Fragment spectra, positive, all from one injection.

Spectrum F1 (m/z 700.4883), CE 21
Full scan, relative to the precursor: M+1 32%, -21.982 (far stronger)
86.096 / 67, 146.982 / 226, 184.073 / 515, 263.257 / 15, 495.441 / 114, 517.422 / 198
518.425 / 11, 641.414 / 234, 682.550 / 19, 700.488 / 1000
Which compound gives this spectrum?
Ion formula C36H72NNaO8P+; adduct and structure open. Likely class: Glycerophospholipids. Estimated probability 0.98. RT 388 s.
Assigned peaks: 86.096 = C5H12N+ | 146.982 = C2H5NaO4P+ | 495.441 = C31H59O4+ | 517.422 = C31H58NaO4+ | 641.414 = C33H63NaO8P+ (C3H9N lost) | 700.488 = C36H72NNaO8P+ precursor

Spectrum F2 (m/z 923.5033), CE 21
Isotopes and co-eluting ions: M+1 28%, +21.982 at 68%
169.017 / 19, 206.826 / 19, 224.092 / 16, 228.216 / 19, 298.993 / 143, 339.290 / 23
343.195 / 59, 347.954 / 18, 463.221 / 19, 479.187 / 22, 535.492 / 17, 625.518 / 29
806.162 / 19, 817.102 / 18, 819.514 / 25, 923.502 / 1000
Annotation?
[M+K]+ of PI 38:5, C47H81O13P. This ion alone may not settle the call. Estimated probability 0.91. RT 388 s.
Assigned peaks: 298.993 = C6H13KO9P+ | 339.290 = C21H39O3+ | 463.221 = C20H41KO7P+ | 923.502 = C47H81KO13P+ precursor

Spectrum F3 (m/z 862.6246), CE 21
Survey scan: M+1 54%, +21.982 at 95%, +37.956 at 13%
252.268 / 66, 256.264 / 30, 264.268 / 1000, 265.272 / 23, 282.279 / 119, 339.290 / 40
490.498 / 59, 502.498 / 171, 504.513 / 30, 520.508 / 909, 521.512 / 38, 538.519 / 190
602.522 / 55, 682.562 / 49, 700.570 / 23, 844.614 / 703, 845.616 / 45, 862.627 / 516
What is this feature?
Ion formula C46H88NO13+; adduct and structure open. Likely class: Sphingolipids. Estimated probability 1.00. RT 391 s.
Assigned peaks: 252.268 = C17H34N+ | 264.268 = C18H34N+ | 282.279 = C18H36NO+ | 490.498 = C33H64NO+ | 502.498 = C34H64NO+ | 520.508 = C34H66NO2+ | 538.519 = C34H68NO3+ | 682.562 = C40H76NO7+ | 844.614 = C46H86NO12+ (H2O lost) | 862.627 = C46H88NO13+ precursor

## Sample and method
Organism: Homo sapiens; human cytomegalovirus
MS platform: Thermo Orbitrap Exploris 240
Preparation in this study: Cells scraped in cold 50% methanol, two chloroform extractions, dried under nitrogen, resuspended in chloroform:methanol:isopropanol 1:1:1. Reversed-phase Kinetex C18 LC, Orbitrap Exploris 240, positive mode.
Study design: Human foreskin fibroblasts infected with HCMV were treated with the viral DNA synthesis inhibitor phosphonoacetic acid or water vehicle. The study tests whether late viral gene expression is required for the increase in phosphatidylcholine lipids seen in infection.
Run details: treatment: HCMV infection with vehicle (water); time: 72 hours post infection; method: positive mode, reversed phase C18; material: cultured primary fibroblast cells; strain: primary human foreskin fibroblasts (HFF)
Project: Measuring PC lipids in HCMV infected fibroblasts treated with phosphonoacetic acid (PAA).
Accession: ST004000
